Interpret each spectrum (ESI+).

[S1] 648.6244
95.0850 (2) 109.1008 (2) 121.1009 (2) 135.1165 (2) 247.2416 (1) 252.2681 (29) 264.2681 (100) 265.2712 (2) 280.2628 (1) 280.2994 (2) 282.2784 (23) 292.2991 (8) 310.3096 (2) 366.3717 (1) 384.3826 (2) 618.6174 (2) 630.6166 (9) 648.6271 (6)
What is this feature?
Cer 18:1;O2/24:1, C42H81NO3, [M+H]+; ceramide by its class-specific fragments. Observed at 62.8 min.
Annotated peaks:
  252.2681 C17H34N+
  264.2681 C18H34N+
  282.2784 C18H36NO+
  292.2991 C20H38N+
  630.6166 C42H80NO2+
  648.6271 C42H82NO3+ precursor

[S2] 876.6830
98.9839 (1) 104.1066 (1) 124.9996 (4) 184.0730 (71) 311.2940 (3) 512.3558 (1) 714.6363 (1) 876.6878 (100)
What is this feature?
Level 3: PC O-44:6 | C52H94NO7P | [M+H]+. Observed at 62.9 min.
Annotated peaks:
  124.9996 C2H6O4P+
  184.0730 C5H15NO4P+
  311.2940 C20H39O2+
  876.6878 C52H95NO7P+ precursor

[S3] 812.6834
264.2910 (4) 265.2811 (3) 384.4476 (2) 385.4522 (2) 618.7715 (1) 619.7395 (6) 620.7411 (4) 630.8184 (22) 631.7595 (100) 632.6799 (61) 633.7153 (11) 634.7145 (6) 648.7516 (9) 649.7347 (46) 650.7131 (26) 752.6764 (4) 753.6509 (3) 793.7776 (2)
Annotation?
Unknown. Observed at 62.9 min.

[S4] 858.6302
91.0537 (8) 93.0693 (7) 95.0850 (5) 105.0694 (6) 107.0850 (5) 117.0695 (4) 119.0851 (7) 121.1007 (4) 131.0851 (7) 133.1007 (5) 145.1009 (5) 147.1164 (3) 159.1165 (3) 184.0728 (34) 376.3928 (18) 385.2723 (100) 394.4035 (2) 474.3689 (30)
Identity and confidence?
Ion formula C51H89NO7P+; adduct and structure open. Confidence 0.98. Observed at 63.0 min.
Annotated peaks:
  91.0537 C7H7+
  93.0693 C7H9+
  95.0850 C7H11+
  105.0694 C8H9+
  107.0850 C8H11+
  117.0695 C9H9+
  119.0851 C9H11+
  121.1007 C9H13+
  131.0851 C10H11+
  133.1007 C10H13+
  145.1009 C11H13+
  184.0728 C5H15NO4P+
  376.3928 C26H50N+
  385.2723 C25H37O3+
  474.3689 C26H53NO4P+

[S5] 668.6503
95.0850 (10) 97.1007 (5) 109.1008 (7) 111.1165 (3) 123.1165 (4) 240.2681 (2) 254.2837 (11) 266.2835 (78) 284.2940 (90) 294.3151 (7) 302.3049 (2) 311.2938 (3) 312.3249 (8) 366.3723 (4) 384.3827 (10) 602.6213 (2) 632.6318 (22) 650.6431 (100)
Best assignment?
Likely formula C42H85NO4 ([M+H]+, ion C42H86NO4+). Confidence 0.99. Observed at 63.6 min.
Annotated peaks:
  95.0850 C7H11+
  97.1007 C7H13+
  109.1008 C8H13+
  123.1165 C9H15+
  254.2837 C17H36N+
  266.2835 C18H36N+
  284.2940 C18H38NO+
  294.3151 C20H40N+
  312.3249 C20H42NO+
  384.3827 C24H50NO2+
  632.6318 C42H82NO2+
  650.6431 C42H84NO3+

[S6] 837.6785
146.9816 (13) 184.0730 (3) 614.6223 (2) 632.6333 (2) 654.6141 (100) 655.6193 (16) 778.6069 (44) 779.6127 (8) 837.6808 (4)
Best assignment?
Likely formula C47H95N2O6P ([M+Na]+, ion C47H95N2NaO6P+). Confidence 0.99. Observed at 63.8 min.
Annotated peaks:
  146.9816 C2H5NaO4P+
  778.6069 C44H86NNaO6P+
  837.6808 C47H95N2NaO6P+ precursor

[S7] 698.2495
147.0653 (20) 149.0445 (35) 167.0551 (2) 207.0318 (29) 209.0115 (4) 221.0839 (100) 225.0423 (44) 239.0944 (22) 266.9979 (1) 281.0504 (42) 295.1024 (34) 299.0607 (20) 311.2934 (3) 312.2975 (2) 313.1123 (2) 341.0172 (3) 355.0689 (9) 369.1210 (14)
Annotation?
Not annotated. Observed at 64.0 min.

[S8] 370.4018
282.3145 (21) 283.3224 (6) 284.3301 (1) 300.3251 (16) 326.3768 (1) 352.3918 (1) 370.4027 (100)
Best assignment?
Ion formula C24H52NO+; adduct and structure open. Class: Organonitrogen compounds. Confidence 0.99. Observed at 64.1 min.
Annotated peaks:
  282.3145 C19H40N+
  284.3301 C19H42N+
  300.3251 C19H42NO+
  352.3918 C24H50N+
  370.4027 C24H52NO+ precursor

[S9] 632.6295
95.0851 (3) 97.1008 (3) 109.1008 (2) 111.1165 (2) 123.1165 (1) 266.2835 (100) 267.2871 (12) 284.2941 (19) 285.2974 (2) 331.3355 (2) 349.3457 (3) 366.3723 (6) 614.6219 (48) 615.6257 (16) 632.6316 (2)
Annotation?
Ion formula C42H82NO2+; adduct and structure open. Confidence 1.00. Observed at 64.2 min.
Annotated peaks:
  266.2835 C18H36N+
  284.2941 C18H38NO+
  366.3723 C24H48NO+
  614.6219 C42H80NO+
  632.6316 C42H82NO2+ precursor

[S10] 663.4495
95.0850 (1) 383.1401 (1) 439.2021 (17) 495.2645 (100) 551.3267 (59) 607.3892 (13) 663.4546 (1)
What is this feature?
[M+H]+, C42H63O4P, CC(C)(C)c1ccc(OP(=O)(Oc2ccc(C(C)(C)C)cc2C(C)(C)C)Oc2ccc(C(C)(C)C)cc2C(C)(C)C)c(C(C)(C)C)c1, Tris(2,4-di-tert-butylphenyl)phosphate [level 2]. Observed at 64.5 min.
Annotated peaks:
  383.1401 C22H24O4P+
  439.2021 C26H32O4P+
  495.2645 C30H40O4P+
  551.3267 C34H48O4P+
  607.3892 C38H56O4P+
  663.4546 C42H64O4P+ precursor

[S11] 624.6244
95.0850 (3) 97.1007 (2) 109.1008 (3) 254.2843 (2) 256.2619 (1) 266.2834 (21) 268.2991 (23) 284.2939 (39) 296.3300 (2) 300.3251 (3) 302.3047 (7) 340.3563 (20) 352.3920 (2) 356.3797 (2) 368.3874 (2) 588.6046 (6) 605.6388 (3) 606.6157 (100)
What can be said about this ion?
Likely formula C40H81NO3 ([M+H]+, ion C40H82NO3+). Class: Sphingolipids. Confidence 0.96. Observed at 64.7 min.
Annotated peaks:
  266.2834 C18H36N+
  268.2991 C18H38N+
  284.2939 C18H38NO+
  302.3047 C18H40NO2+
  340.3563 C22H46NO+
  588.6046 C40H78NO+
  606.6157 C40H80NO2+

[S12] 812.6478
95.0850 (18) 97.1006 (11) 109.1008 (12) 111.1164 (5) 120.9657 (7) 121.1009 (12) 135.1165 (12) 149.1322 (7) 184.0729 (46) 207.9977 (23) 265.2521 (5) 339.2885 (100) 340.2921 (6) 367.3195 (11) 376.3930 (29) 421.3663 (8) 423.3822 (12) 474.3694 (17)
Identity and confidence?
Likely formula C47H90NO7P ([M+H]+, ion C47H91NO7P+). Confidence 0.96. Observed at 65.1 min.
Annotated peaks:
  95.0850 C7H11+
  97.1006 C7H13+
  109.1008 C8H13+
  111.1164 C8H15+
  121.1009 C9H13+
  135.1165 C10H15+
  149.1322 C11H17+
  184.0729 C5H15NO4P+
  265.2521 C18H33O+
  339.2885 C21H39O3+
  367.3195 C23H43O3+
  376.3930 C26H50N+
  421.3663 C27H49O3+
  423.3822 C27H51O3+
  474.3694 C26H53NO4P+

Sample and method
Organism: Homo sapiens
Acquired on: LTQ Orbitrap Velos
Preparation in this study: MPLEx chloroform/methanol extraction; lipid (organic) phase dried and analysed by LC-MS/MS in positive mode on an LTQ Orbitrap Velos.
Study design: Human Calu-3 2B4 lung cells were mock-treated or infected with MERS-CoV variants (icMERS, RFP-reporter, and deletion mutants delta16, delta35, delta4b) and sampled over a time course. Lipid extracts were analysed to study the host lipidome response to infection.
Material: Calu-3 2B4 cells
Treatment: MERS-CoV delta35 mutant infection
Time: 0 hours
Method: lipidomics, positive mode
Data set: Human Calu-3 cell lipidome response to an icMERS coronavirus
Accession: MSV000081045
